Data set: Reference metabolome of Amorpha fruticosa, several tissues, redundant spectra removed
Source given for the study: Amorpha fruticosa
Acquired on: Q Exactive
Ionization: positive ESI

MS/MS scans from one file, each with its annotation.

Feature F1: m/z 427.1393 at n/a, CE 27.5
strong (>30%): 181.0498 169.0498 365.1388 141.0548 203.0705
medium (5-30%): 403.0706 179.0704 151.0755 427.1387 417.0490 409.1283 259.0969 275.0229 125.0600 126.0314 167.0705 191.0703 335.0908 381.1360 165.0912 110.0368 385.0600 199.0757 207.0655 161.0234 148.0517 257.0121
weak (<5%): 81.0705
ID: Composition C23H23O8+; not identified further.
Peak assignments: 427.1387: precursor; 409.1283: C23H21O7+; 365.1388: C22H21O5+; 259.0969: C15H15O4+; 207.0655: C11H11O4+; 203.0705: C12H11O3+; 199.0757: C13H11O2+; 191.0703: C11H11O3+; 181.0498: C9H9O4+; 179.0704: C10H11O3+; 169.0498: C8H9O4+; 167.0705: C9H11O3+; 165.0912: C10H13O2+; 161.0234: C9H5O3+; 151.0755: C9H11O2+; 141.0548: C7H9O3+; 125.0600: C7H9O2+; 81.0705: C6H9+

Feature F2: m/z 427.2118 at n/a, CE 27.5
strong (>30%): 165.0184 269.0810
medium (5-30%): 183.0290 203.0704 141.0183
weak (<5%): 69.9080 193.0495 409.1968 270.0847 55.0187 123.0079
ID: Likely formula C25H30O6 ([M+H]+, ion C25H31O6+). Class: Flavonoids.
Peak assignments: 269.0810: C16H13O4+; 203.0704: C12H11O3+; 183.0290: C8H7O5+; 165.0184: C8H5O4+; 141.0183: C6H5O4+

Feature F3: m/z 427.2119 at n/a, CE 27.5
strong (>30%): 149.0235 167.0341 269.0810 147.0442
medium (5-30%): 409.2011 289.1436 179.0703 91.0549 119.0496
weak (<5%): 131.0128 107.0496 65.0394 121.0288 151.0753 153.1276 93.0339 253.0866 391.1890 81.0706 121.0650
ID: Composition C25H31O6+; not identified further.
Peak assignments: 409.2011: C25H29O5+; 289.1436: C17H21O4+; 269.0810: C16H13O4+; 179.0703: C10H11O3+; 167.0341: C8H7O4+; 149.0235: C8H5O3+; 147.0442: C9H7O2+; 119.0496: C8H7O+; 107.0496: C7H7O+; 91.0549: C7H7+

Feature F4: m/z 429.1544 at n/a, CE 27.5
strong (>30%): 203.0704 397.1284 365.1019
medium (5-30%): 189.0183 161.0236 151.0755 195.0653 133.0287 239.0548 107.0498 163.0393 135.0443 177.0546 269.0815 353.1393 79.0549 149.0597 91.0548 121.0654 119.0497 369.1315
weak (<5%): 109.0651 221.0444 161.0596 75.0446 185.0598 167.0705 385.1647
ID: Likely formula C23H24O8 ([M+H]+, ion C23H25O8+).
Peak assignments: 397.1284: C22H21O7+; 365.1019: C21H17O6+; 353.1393: C21H21O5+; 269.0815: C16H13O4+; 239.0548: C11H11O6+; 221.0444: C11H9O5+; 203.0704: C12H11O3+; 195.0653: C10H11O4+; 177.0546: C10H9O3+; 163.0393: C9H7O3+; 161.0596: C10H9O2+; 161.0236: C9H5O3+; 151.0755: C9H11O2+; 149.0597: C9H9O2+; 135.0443: C8H7O2+; 133.0287: C8H5O2+; 121.0654: C8H9O+; 119.0497: C8H7O+; 109.0651: C7H9O+; 107.0498: C7H7O+; 91.0548: C7H7+; 79.0549: C6H7+; 75.0446: C3H7O2+

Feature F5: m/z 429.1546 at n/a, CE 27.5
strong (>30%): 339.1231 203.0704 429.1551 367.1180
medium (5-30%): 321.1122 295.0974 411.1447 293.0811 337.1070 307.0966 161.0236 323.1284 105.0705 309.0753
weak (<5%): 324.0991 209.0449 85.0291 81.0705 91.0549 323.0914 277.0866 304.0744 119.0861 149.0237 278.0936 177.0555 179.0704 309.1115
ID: Composition C23H25O8+; not identified further.
Peak assignments: 429.1551: precursor; 411.1447: C23H23O7+; 367.1180: C21H19O6+; 339.1231: C20H19O5+; 337.1070: C20H17O5+; 323.1284: C20H19O4+; 323.0914: C19H15O5+; 321.1122: C20H17O4+; 309.0753: C18H13O5+; 307.0966: C19H15O4+; 295.0974: C18H15O4+; 293.0811: C18H13O4+; 277.0866: C18H13O3+; 209.0449: C10H9O5+; 203.0704: C12H11O3+; 161.0236: C9H5O3+; 105.0705: C8H9+; 91.0549: C7H7+; 85.0291: C4H5O2+; 81.0705: C6H9+

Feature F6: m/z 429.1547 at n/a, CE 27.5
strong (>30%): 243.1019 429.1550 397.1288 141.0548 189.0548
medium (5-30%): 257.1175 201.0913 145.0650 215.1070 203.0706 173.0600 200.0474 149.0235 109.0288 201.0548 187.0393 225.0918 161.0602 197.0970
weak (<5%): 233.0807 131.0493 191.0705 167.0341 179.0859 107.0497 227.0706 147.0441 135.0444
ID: Composition C23H25O8+; not identified further.
Peak assignments: 429.1550: precursor; 397.1288: C22H21O7+; 257.1175: C16H17O3+; 243.1019: C15H15O3+; 233.0807: C13H13O4+; 225.0918: C15H13O2+; 215.1070: C14H15O2+; 203.0706: C12H11O3+; 201.0913: C13H13O2+; 201.0548: C12H9O3+; 197.0970: C14H13O+; 191.0705: C11H11O3+; 189.0548: C11H9O3+; 187.0393: C11H7O3+; 173.0600: C11H9O2+; 167.0341: C8H7O4+; 161.0602: C10H9O2+; 149.0235: C8H5O3+; 145.0650: C10H9O+; 141.0548: C7H9O3+; 131.0493: C9H7O+; 109.0288: C6H5O2+

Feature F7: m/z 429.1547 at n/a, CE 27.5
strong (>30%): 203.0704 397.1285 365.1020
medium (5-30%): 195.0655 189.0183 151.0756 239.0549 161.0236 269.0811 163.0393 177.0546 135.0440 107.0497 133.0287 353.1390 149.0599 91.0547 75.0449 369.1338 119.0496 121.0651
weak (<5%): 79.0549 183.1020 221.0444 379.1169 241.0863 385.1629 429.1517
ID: Likely formula C23H24O8 ([M+H]+, ion C23H25O8+).
Peak assignments: 429.1517: precursor; 397.1285: C22H21O7+; 369.1338: C21H21O6+; 365.1020: C21H17O6+; 353.1390: C21H21O5+; 269.0811: C16H13O4+; 239.0549: C11H11O6+; 203.0704: C12H11O3+; 195.0655: C10H11O4+; 177.0546: C10H9O3+; 163.0393: C9H7O3+; 161.0236: C9H5O3+; 151.0756: C9H11O2+; 149.0599: C9H9O2+; 135.0440: C8H7O2+; 133.0287: C8H5O2+; 121.0651: C8H9O+; 119.0496: C8H7O+; 107.0497: C7H7O+; 91.0547: C7H7+; 79.0549: C6H7+; 75.0449: C3H7O2+

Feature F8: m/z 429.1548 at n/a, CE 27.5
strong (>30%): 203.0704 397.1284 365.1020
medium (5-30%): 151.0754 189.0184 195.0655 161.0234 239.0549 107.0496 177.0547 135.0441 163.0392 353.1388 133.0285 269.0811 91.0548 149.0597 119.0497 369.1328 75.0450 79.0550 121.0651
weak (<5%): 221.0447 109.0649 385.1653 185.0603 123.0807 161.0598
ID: Likely formula C23H24O8 ([M+H]+, ion C23H25O8+).
Peak assignments: 397.1284: C22H21O7+; 369.1328: C21H21O6+; 365.1020: C21H17O6+; 353.1388: C21H21O5+; 269.0811: C16H13O4+; 239.0549: C11H11O6+; 221.0447: C11H9O5+; 203.0704: C12H11O3+; 195.0655: C10H11O4+; 177.0547: C10H9O3+; 163.0392: C9H7O3+; 161.0234: C9H5O3+; 151.0754: C9H11O2+; 149.0597: C9H9O2+; 135.0441: C8H7O2+; 133.0285: C8H5O2+; 121.0651: C8H9O+; 119.0497: C8H7O+; 107.0496: C7H7O+; 91.0548: C7H7+; 79.0550: C6H7+; 75.0450: C3H7O2+

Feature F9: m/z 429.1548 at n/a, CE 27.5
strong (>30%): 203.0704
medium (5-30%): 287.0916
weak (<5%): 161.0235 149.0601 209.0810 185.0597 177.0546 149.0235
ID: Best ion formula, uncertain: C23H25O8+.
Peak assignments: 287.0916: C16H15O5+; 203.0704: C12H11O3+; 161.0235: C9H5O3+

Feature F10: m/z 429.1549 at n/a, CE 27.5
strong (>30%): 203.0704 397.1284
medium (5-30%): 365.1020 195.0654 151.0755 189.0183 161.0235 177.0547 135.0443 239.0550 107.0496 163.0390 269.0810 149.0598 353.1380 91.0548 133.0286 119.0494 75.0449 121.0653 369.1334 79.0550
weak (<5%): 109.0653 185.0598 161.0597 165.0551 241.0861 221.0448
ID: Likely formula C23H24O8 ([M+H]+, ion C23H25O8+).
Peak assignments: 397.1284: C22H21O7+; 369.1334: C21H21O6+; 365.1020: C21H17O6+; 353.1380: C21H21O5+; 269.0810: C16H13O4+; 239.0550: C11H11O6+; 203.0704: C12H11O3+; 195.0654: C10H11O4+; 185.0598: C12H9O2+; 177.0547: C10H9O3+; 163.0390: C9H7O3+; 161.0235: C9H5O3+; 151.0755: C9H11O2+; 149.0598: C9H9O2+; 135.0443: C8H7O2+; 133.0286: C8H5O2+; 121.0653: C8H9O+; 119.0494: C8H7O+; 109.0653: C7H9O+; 107.0496: C7H7O+; 91.0548: C7H7+; 79.0550: C6H7+; 75.0449: C3H7O2+

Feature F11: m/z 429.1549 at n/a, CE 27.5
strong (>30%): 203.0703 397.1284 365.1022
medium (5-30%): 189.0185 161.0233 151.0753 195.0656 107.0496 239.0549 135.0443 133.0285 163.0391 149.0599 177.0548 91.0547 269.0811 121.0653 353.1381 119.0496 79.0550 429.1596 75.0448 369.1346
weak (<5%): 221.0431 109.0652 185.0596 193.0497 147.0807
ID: Likely formula C23H24O8 ([M+H]+, ion C23H25O8+).
Peak assignments: 429.1596: precursor; 397.1284: C22H21O7+; 369.1346: C21H21O6+; 365.1022: C21H17O6+; 353.1381: C21H21O5+; 269.0811: C16H13O4+; 239.0549: C11H11O6+; 203.0703: C12H11O3+; 195.0656: C10H11O4+; 193.0497: C10H9O4+; 185.0596: C12H9O2+; 177.0548: C10H9O3+; 163.0391: C9H7O3+; 161.0233: C9H5O3+; 151.0753: C9H11O2+; 149.0599: C9H9O2+; 147.0807: C10H11O+; 135.0443: C8H7O2+; 133.0285: C8H5O2+; 121.0653: C8H9O+; 119.0496: C8H7O+; 109.0652: C7H9O+; 107.0496: C7H7O+; 91.0547: C7H7+; 79.0550: C6H7+; 75.0448: C3H7O2+

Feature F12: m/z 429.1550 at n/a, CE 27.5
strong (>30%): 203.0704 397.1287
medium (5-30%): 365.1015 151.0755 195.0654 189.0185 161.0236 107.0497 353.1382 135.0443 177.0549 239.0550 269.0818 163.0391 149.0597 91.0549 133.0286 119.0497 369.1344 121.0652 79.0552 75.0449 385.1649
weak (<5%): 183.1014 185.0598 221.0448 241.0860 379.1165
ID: Likely formula C23H24O8 ([M+H]+, ion C23H25O8+).
Peak assignments: 397.1287: C22H21O7+; 385.1649: C22H25O6+; 369.1344: C21H21O6+; 365.1015: C21H17O6+; 353.1382: C21H21O5+; 269.0818: C16H13O4+; 239.0550: C11H11O6+; 203.0704: C12H11O3+; 195.0654: C10H11O4+; 185.0598: C12H9O2+; 183.1014: C10H15O3+; 177.0549: C10H9O3+; 163.0391: C9H7O3+; 161.0236: C9H5O3+; 151.0755: C9H11O2+; 149.0597: C9H9O2+; 135.0443: C8H7O2+; 133.0286: C8H5O2+; 121.0652: C8H9O+; 119.0497: C8H7O+; 107.0497: C7H7O+; 91.0549: C7H7+; 79.0552: C6H7+; 75.0449: C3H7O2+
